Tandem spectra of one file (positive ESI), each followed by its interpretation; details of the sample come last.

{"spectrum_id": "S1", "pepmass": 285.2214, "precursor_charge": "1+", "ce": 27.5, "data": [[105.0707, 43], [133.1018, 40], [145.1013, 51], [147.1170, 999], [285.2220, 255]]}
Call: Composition C20H29O+; not identified further. Estimated probability 0.99.
Annotated peaks: m/z 105.0707 C8H9+; m/z 133.1018 C10H13+; m/z 145.1013 C11H13+; m/z 147.1170 C11H15+; m/z 285.2220 precursor

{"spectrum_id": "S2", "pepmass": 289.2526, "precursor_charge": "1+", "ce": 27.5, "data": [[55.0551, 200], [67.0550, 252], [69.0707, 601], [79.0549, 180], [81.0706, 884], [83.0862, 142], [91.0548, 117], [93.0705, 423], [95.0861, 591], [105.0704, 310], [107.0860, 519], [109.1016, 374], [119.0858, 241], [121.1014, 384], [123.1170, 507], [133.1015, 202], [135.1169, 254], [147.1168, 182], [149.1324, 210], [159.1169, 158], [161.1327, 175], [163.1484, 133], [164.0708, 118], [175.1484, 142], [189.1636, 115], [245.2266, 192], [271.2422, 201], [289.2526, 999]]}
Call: Composition C20H33O+; not identified further. Estimated probability 1.00.
Annotated peaks: m/z 55.0551 C4H7+; m/z 67.0550 C5H7+; m/z 69.0707 C5H9+; m/z 79.0549 C6H7+; m/z 81.0706 C6H9+; m/z 83.0862 C6H11+; m/z 91.0548 C7H7+; m/z 93.0705 C7H9+; m/z 95.0861 C7H11+; m/z 105.0704 C8H9+; m/z 107.0860 C8H11+; m/z 109.1016 C8H13+; m/z 119.0858 C9H11+; m/z 121.1014 C9H13+; m/z 123.1170 C9H15+; m/z 133.1015 C10H13+; m/z 135.1169 C10H15+; m/z 147.1168 C11H15+; m/z 149.1324 C11H17+; m/z 159.1169 C12H15+; m/z 161.1327 C12H17+; m/z 163.1484 C12H19+; m/z 175.1484 C13H19+; m/z 189.1636 C14H21+; m/z 245.2266 C18H29+; m/z 271.2422 C20H31+; m/z 289.2526 precursor

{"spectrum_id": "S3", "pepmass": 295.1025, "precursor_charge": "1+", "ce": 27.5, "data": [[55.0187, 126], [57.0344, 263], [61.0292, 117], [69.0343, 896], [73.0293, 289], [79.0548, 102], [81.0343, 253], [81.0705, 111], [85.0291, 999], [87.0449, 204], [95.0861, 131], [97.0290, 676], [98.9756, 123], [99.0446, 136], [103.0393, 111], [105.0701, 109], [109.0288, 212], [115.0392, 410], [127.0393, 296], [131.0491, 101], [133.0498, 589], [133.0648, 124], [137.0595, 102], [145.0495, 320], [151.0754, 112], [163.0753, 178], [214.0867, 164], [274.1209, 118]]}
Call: Composition C11H19O9+; not identified further. Estimated probability 1.00.
Annotated peaks: m/z 55.0187 C3H3O+; m/z 57.0344 C3H5O+; m/z 61.0292 C2H5O2+; m/z 69.0343 C4H5O+; m/z 73.0293 C3H5O2+; m/z 79.0548 C6H7+; m/z 81.0343 C5H5O+; m/z 81.0705 C6H9+; m/z 85.0291 C4H5O2+; m/z 87.0449 C4H7O2+; m/z 95.0861 C7H11+; m/z 97.0290 C5H5O2+; m/z 99.0446 C5H7O2+; m/z 103.0393 C4H7O3+; m/z 105.0701 C8H9+; m/z 109.0288 C6H5O2+; m/z 115.0392 C5H7O3+; m/z 127.0393 C6H7O3+; m/z 131.0491 C9H7O+; m/z 133.0498 C5H9O4+; m/z 133.0648 C9H9O+; m/z 137.0595 C8H9O2+; m/z 145.0495 C6H9O4+; m/z 151.0754 C9H11O2+; m/z 163.0753 C10H11O2+
Ranked candidates for C11H20O10 [M+H-H2O]+: Vicianose, OC1COC(OCC2OC(O)C(O)C(O)C2O)C(O)C1O, p=0.15; O=CC(O)C(O)C(O)COC1OC(CO)C(O)C(O)C1O, p=0.03; none of these, p=0.82

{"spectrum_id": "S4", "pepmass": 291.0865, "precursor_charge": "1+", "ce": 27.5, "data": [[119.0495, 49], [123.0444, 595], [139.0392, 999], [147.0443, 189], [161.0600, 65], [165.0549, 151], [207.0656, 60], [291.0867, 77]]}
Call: [M+H]+, C15H14O6, Oc1cc(O)c2c(c1)OC(c1ccc(O)c(O)c1)C(O)C2, epicatechin [level 2] Could also be 3`,4,4`,5,7-Pentahydroxyflavan (Oc1cc(O)c2c(c1)OC(c1ccc(O)c(O)c1)CC2O). Belongs to Phenylpropanoids and polyketides / Flavonoids.
Annotated peaks: m/z 119.0495 C8H7O+; m/z 123.0444 C7H7O2+; m/z 139.0392 C7H7O3+; m/z 147.0443 C9H7O2+; m/z 161.0600 C10H9O2+; m/z 165.0549 C9H9O3+; m/z 207.0656 C11H11O4+; m/z 291.0867 precursor

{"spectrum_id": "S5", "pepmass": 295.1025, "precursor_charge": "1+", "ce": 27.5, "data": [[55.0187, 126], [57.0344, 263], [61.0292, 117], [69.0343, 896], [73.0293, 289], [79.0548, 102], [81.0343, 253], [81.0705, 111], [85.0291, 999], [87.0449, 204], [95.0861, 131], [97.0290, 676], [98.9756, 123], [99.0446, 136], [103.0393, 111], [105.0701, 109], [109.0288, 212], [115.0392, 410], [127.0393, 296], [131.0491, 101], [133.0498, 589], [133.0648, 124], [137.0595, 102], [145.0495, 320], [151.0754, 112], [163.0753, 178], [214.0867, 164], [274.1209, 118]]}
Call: Composition C11H19O9+; not identified further. Estimated probability 1.00.
Annotated peaks: m/z 55.0187 C3H3O+; m/z 57.0344 C3H5O+; m/z 61.0292 C2H5O2+; m/z 69.0343 C4H5O+; m/z 73.0293 C3H5O2+; m/z 79.0548 C6H7+; m/z 81.0343 C5H5O+; m/z 81.0705 C6H9+; m/z 85.0291 C4H5O2+; m/z 87.0449 C4H7O2+; m/z 95.0861 C7H11+; m/z 97.0290 C5H5O2+; m/z 99.0446 C5H7O2+; m/z 103.0393 C4H7O3+; m/z 105.0701 C8H9+; m/z 109.0288 C6H5O2+; m/z 115.0392 C5H7O3+; m/z 127.0393 C6H7O3+; m/z 131.0491 C9H7O+; m/z 133.0498 C5H9O4+; m/z 133.0648 C9H9O+; m/z 137.0595 C8H9O2+; m/z 145.0495 C6H9O4+; m/z 151.0754 C9H11O2+; m/z 163.0753 C10H11O2+

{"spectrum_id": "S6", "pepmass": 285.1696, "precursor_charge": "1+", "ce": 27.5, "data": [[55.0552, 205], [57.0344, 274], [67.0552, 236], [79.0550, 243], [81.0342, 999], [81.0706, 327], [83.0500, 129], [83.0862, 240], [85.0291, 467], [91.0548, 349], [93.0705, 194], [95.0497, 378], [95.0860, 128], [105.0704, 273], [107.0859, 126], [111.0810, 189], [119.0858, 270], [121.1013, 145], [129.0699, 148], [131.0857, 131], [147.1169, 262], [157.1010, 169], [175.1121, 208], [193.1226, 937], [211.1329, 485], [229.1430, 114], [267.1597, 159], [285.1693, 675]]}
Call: Ion C15H25O5+, likely [M+H]+ of C15H24O5; structure open. Likely class: Fatty Acyls. Estimated probability 0.73.
Annotated peaks: m/z 55.0552 C4H7+; m/z 57.0344 C3H5O+; m/z 67.0552 C5H7+; m/z 79.0550 C6H7+; m/z 81.0342 C5H5O+; m/z 81.0706 C6H9+; m/z 83.0500 C5H7O+; m/z 83.0862 C6H11+; m/z 85.0291 C4H5O2+; m/z 91.0548 C7H7+; m/z 93.0705 C7H9+; m/z 95.0497 C6H7O+; m/z 95.0860 C7H11+; m/z 105.0704 C8H9+; m/z 107.0859 C8H11+; m/z 111.0810 C7H11O+; m/z 119.0858 C9H11+; m/z 121.1013 C9H13+; m/z 129.0699 C10H9+; m/z 131.0857 C10H11+; m/z 147.1169 C11H15+; m/z 157.1010 C12H13+; m/z 175.1121 C12H15O+; m/z 193.1226 C12H17O2+; m/z 211.1329 C12H19O3+; m/z 229.1430 C12H21O4+; m/z 267.1597 C15H23O4+; m/z 285.1693 precursor
Ranked candidates for C15H24O5 [M+H]+: O=C(CCCCCCCc1ccco1)OCC(O)CO (in silico), p=0.11; CCC=CCC1C(=O)CCC1CC(=O)OCC(O)CO, p=0.10; none of these, p=0.79

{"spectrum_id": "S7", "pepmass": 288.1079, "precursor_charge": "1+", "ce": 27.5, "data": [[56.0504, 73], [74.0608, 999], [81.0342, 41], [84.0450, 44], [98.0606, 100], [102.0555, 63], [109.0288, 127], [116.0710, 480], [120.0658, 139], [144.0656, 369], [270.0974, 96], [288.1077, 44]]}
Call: Composition C12H18NO7+; not identified further. Likely class: Carboxylic acids and derivatives. Estimated probability 0.97.
Annotated peaks: m/z 56.0504 C3H6N+; m/z 74.0608 C3H8NO+; m/z 81.0342 C5H5O+; m/z 84.0450 C4H6NO+; m/z 98.0606 C5H8NO+; m/z 102.0555 C4H8NO2+; m/z 109.0288 C6H5O2+; m/z 116.0710 C5H10NO2+; m/z 120.0658 C4H10NO3+; m/z 144.0656 C6H10NO3+; m/z 270.0974 C12H16NO6+; m/z 288.1077 precursor

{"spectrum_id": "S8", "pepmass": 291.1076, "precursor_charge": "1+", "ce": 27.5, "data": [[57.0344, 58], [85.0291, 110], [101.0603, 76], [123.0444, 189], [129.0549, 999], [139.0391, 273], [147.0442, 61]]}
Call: Ion C12H19O8+, likely [M+H]+ of C12H18O8; structure open. Estimated probability 0.83.
Annotated peaks: m/z 57.0344 C3H5O+; m/z 85.0291 C4H5O2+; m/z 101.0603 C5H9O2+; m/z 123.0444 C7H7O2+; m/z 129.0549 C6H9O3+; m/z 139.0391 C7H7O3+; m/z 147.0442 C9H7O2+
Ranked candidates for C12H18O8 [M+H]+: 2,5-dimethyl-4-hydroxy-3(2H)-furanone beta-glucopyranoside, CC1=C(OC2OC(CO)C(O)C(O)C2O)C(=O)C(C)O1, p=0.27; CC1=C(OC2OC(CO)C(O)C(O)C2O)C(=O)OC1C, p=0.04; none of these, p=0.69

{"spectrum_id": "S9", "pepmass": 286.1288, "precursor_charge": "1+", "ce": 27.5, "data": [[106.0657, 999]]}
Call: Composition C13H20NO6+; not identified further. Estimated probability 1.00.
Annotated peaks: m/z 106.0657 C7H8N+

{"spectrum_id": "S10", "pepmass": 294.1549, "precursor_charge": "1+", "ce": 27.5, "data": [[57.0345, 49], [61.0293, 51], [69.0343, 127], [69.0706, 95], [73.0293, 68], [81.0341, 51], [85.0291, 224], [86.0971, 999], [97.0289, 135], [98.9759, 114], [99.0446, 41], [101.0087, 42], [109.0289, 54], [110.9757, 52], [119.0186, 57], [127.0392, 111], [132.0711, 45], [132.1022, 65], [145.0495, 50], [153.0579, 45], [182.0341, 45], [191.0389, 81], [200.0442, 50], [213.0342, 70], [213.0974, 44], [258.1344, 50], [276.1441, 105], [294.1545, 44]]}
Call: Ion C12H24NO7+, likely [M+H]+ of C12H23NO7; structure open. Estimated probability 0.99.
Annotated peaks: m/z 57.0345 C3H5O+; m/z 61.0293 C2H5O2+; m/z 69.0343 C4H5O+; m/z 69.0706 C5H9+; m/z 73.0293 C3H5O2+; m/z 81.0341 C5H5O+; m/z 85.0291 C4H5O2+; m/z 86.0971 C5H12N+; m/z 97.0289 C5H5O2+; m/z 99.0446 C5H7O2+; m/z 109.0289 C6H5O2+; m/z 127.0392 C6H7O3+; m/z 132.1022 C6H14NO2+; m/z 145.0495 C6H9O4+; m/z 213.0974 C7H17O7+; m/z 258.1344 C12H20NO5+; m/z 276.1441 C12H22NO6+; m/z 294.1545 precursor
Ranked candidates for C12H23NO7 [M+H]+: CCC(C)C(N)C(=O)OC(C=O)C(O)C(O)C(O)CO, p=0.07; CCC(C)C(N)C(=O)OC(C(O)C=O)C(O)C(O)CO, p=0.07; none of these, p=0.86

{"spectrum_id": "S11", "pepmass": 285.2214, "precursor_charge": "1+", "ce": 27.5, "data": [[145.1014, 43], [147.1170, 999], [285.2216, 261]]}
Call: Composition C20H29O+; not identified further. Estimated probability 0.99.
Annotated peaks: m/z 145.1014 C11H13+; m/z 147.1170 C11H15+; m/z 285.2216 precursor

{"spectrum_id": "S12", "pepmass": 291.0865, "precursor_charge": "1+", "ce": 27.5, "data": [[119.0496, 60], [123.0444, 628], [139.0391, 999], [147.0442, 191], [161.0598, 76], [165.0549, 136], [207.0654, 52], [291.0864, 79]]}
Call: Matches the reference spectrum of epicatechin. Formula C15H14O6, ion [M+H]+, structure Oc1cc(O)c2c(c1)OC(c1ccc(O)c(O)c1)C(O)C2. Could also be 3`,4,4`,5,7-Pentahydroxyflavan (Oc1cc(O)c2c(c1)OC(c1ccc(O)c(O)c1)CC2O). Belongs to Phenylpropanoids and polyketides > Flavonoids.
Annotated peaks: m/z 119.0496 C8H7O+; m/z 123.0444 C7H7O2+; m/z 139.0391 C7H7O3+; m/z 147.0442 C9H7O2+; m/z 161.0598 C10H9O2+; m/z 165.0549 C9H9O3+; m/z 207.0654 C11H11O4+; m/z 291.0864 precursor

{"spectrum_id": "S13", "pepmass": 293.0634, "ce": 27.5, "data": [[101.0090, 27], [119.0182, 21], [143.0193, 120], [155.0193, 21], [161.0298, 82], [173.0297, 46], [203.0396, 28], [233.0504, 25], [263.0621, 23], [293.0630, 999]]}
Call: No annotation.

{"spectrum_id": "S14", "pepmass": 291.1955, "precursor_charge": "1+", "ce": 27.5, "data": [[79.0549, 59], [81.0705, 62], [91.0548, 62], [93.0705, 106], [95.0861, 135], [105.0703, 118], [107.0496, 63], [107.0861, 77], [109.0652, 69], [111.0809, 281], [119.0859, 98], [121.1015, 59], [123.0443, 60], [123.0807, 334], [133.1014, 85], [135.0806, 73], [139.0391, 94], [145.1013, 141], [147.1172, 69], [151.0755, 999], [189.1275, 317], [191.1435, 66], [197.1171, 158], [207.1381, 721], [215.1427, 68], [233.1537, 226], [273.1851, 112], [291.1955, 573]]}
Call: Composition C18H27O3+; not identified further. Estimated probability 0.99.
Annotated peaks: m/z 79.0549 C6H7+; m/z 81.0705 C6H9+; m/z 91.0548 C7H7+; m/z 93.0705 C7H9+; m/z 95.0861 C7H11+; m/z 105.0703 C8H9+; m/z 107.0496 C7H7O+; m/z 107.0861 C8H11+; m/z 109.0652 C7H9O+; m/z 111.0809 C7H11O+; m/z 119.0859 C9H11+; m/z 121.1015 C9H13+; m/z 123.0443 C7H7O2+; m/z 123.0807 C8H11O+; m/z 133.1014 C10H13+; m/z 135.0806 C9H11O+; m/z 139.0391 C7H7O3+; m/z 145.1013 C11H13+; m/z 147.1172 C11H15+; m/z 151.0755 C9H11O2+; m/z 189.1275 C13H17O+; m/z 191.1435 C13H19O+; m/z 197.1171 C11H17O3+; m/z 207.1381 C13H19O2+; m/z 215.1427 C15H19O+; m/z 233.1537 C15H21O2+; m/z 273.1851 C18H25O2+; m/z 291.1955 precursor

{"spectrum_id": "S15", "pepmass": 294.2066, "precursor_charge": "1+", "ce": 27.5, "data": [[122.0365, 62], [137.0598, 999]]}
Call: Composition C17H28NO3+; not identified further. Likely class: Phenols. Estimated probability 1.00.
Annotated peaks: m/z 137.0598 C8H9O2+

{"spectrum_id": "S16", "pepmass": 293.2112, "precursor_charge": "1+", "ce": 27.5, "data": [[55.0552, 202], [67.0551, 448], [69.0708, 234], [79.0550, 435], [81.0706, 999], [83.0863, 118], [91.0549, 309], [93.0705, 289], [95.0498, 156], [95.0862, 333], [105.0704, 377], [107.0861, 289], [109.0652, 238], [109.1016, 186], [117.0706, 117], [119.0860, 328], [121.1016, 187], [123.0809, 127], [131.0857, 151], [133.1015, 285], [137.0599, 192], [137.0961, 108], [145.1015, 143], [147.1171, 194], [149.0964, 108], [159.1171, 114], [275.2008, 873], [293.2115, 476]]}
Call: Composition C18H29O3+; not identified further. Likely class: Fatty Acyls. Estimated probability 1.00.
Annotated peaks: m/z 55.0552 C4H7+; m/z 67.0551 C5H7+; m/z 69.0708 C5H9+; m/z 79.0550 C6H7+; m/z 81.0706 C6H9+; m/z 83.0863 C6H11+; m/z 91.0549 C7H7+; m/z 93.0705 C7H9+; m/z 95.0498 C6H7O+; m/z 95.0862 C7H11+; m/z 105.0704 C8H9+; m/z 107.0861 C8H11+; m/z 109.0652 C7H9O+; m/z 109.1016 C8H13+; m/z 117.0706 C9H9+; m/z 119.0860 C9H11+; m/z 121.1016 C9H13+; m/z 123.0809 C8H11O+; m/z 131.0857 C10H11+; m/z 133.1015 C10H13+; m/z 137.0599 C8H9O2+; m/z 137.0961 C9H13O+; m/z 145.1015 C11H13+; m/z 147.1171 C11H15+; m/z 149.0964 C10H13O+; m/z 159.1171 C12H15+; m/z 275.2008 C18H27O2+; m/z 293.2115 precursor

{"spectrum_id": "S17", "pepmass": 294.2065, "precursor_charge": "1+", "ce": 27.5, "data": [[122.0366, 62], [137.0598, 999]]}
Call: Composition C17H28NO3+; not identified further. Likely class: Phenols. Estimated probability 1.00.
Annotated peaks: m/z 137.0598 C8H9O2+

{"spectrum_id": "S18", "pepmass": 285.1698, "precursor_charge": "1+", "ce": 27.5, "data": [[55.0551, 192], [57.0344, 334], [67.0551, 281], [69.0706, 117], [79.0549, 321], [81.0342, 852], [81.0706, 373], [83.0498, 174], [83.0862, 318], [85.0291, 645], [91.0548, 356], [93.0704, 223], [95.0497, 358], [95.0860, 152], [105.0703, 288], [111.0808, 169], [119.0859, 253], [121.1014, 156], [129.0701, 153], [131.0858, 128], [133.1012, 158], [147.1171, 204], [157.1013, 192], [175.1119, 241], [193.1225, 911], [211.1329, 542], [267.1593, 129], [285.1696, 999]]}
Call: Ion C15H25O5+, likely [M+H]+ of C15H24O5; structure open. Likely class: Fatty Acyls. Estimated probability 0.73.
Annotated peaks: m/z 55.0551 C4H7+; m/z 57.0344 C3H5O+; m/z 67.0551 C5H7+; m/z 69.0706 C5H9+; m/z 79.0549 C6H7+; m/z 81.0342 C5H5O+; m/z 81.0706 C6H9+; m/z 83.0498 C5H7O+; m/z 83.0862 C6H11+; m/z 85.0291 C4H5O2+; m/z 91.0548 C7H7+; m/z 93.0704 C7H9+; m/z 95.0497 C6H7O+; m/z 95.0860 C7H11+; m/z 105.0703 C8H9+; m/z 111.0808 C7H11O+; m/z 119.0859 C9H11+; m/z 121.1014 C9H13+; m/z 129.0701 C10H9+; m/z 131.0858 C10H11+; m/z 133.1012 C10H13+; m/z 147.1171 C11H15+; m/z 157.1013 C12H13+; m/z 175.1119 C12H15O+; m/z 193.1225 C12H17O2+; m/z 211.1329 C12H19O3+; m/z 267.1593 C15H23O4+; m/z 285.1696 precursor
Ranked candidates for C15H24O5 [M+H]+: O=C(CCCCCCCc1ccco1)OCC(O)CO (in silico), p=0.11; CCC=CCC1C(=O)CCC1CC(=O)OCC(O)CO, p=0.10; none of these, p=0.79

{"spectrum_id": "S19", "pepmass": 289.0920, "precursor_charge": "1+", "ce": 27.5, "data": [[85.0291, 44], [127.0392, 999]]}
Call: Composition C12H17O8+; not identified further. Estimated probability 1.00.
Annotated peaks: m/z 85.0291 C4H5O2+; m/z 127.0392 C6H7O3+

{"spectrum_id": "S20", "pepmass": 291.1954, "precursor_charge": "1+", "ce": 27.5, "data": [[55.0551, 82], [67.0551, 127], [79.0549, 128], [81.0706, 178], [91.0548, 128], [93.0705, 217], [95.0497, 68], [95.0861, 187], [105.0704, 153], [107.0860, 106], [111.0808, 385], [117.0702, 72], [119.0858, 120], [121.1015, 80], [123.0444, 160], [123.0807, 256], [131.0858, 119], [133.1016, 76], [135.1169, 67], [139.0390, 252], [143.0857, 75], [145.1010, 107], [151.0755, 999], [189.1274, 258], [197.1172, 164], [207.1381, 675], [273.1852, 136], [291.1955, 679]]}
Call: Composition C18H27O3+; not identified further. Estimated probability 0.99.
Annotated peaks: m/z 55.0551 C4H7+; m/z 67.0551 C5H7+; m/z 79.0549 C6H7+; m/z 81.0706 C6H9+; m/z 91.0548 C7H7+; m/z 93.0705 C7H9+; m/z 95.0497 C6H7O+; m/z 95.0861 C7H11+; m/z 105.0704 C8H9+; m/z 107.0860 C8H11+; m/z 111.0808 C7H11O+; m/z 117.0702 C9H9+; m/z 119.0858 C9H11+; m/z 121.1015 C9H13+; m/z 123.0444 C7H7O2+; m/z 123.0807 C8H11O+; m/z 131.0858 C10H11+; m/z 133.1016 C10H13+; m/z 135.1169 C10H15+; m/z 139.0390 C7H7O3+; m/z 143.0857 C11H11+; m/z 145.1010 C11H13+; m/z 151.0755 C9H11O2+; m/z 189.1274 C13H17O+; m/z 197.1172 C11H17O3+; m/z 207.1381 C13H19O2+; m/z 273.1852 C18H25O2+; m/z 291.1955 precursor

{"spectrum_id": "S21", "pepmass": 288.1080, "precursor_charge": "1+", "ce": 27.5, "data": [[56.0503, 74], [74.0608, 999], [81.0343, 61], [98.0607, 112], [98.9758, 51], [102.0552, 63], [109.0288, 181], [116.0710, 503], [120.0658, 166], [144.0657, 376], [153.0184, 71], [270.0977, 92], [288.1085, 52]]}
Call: Composition C12H18NO7+; not identified further. Likely class: Carboxylic acids and derivatives. Estimated probability 0.97.
Annotated peaks: m/z 56.0503 C3H6N+; m/z 74.0608 C3H8NO+; m/z 81.0343 C5H5O+; m/z 98.0607 C5H8NO+; m/z 102.0552 C4H8NO2+; m/z 109.0288 C6H5O2+; m/z 116.0710 C5H10NO2+; m/z 120.0658 C4H10NO3+; m/z 144.0657 C6H10NO3+; m/z 153.0184 C7H5O4+; m/z 270.0977 C12H16NO6+; m/z 288.1085 precursor

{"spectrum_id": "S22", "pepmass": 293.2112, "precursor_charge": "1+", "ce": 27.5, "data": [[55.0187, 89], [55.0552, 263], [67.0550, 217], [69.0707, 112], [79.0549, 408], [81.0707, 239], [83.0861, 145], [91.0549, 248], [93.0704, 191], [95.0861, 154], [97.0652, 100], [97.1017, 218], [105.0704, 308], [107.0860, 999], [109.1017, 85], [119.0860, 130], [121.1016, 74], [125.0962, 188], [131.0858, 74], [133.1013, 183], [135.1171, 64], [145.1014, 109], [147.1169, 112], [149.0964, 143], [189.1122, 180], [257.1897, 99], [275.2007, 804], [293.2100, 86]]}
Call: Composition C18H29O3+; not identified further. Likely class: Fatty Acyls. Estimated probability 1.00.
Annotated peaks: m/z 55.0187 C3H3O+; m/z 55.0552 C4H7+; m/z 67.0550 C5H7+; m/z 69.0707 C5H9+; m/z 79.0549 C6H7+; m/z 81.0707 C6H9+; m/z 83.0861 C6H11+; m/z 91.0549 C7H7+; m/z 93.0704 C7H9+; m/z 95.0861 C7H11+; m/z 97.0652 C6H9O+; m/z 97.1017 C7H13+; m/z 105.0704 C8H9+; m/z 107.0860 C8H11+; m/z 109.1017 C8H13+; m/z 119.0860 C9H11+; m/z 121.1016 C9H13+; m/z 125.0962 C8H13O+; m/z 131.0858 C10H11+; m/z 133.1013 C10H13+; m/z 135.1171 C10H15+; m/z 145.1014 C11H13+; m/z 147.1169 C11H15+; m/z 149.0964 C10H13O+; m/z 257.1897 C18H25O+; m/z 275.2007 C18H27O2+; m/z 293.2100 precursor

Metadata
Study organism: Camellia sinensis
MS platform: Q Exactive
Project: Reference metabolome of Camellia sinensis, several tissues, redundant spectra removed
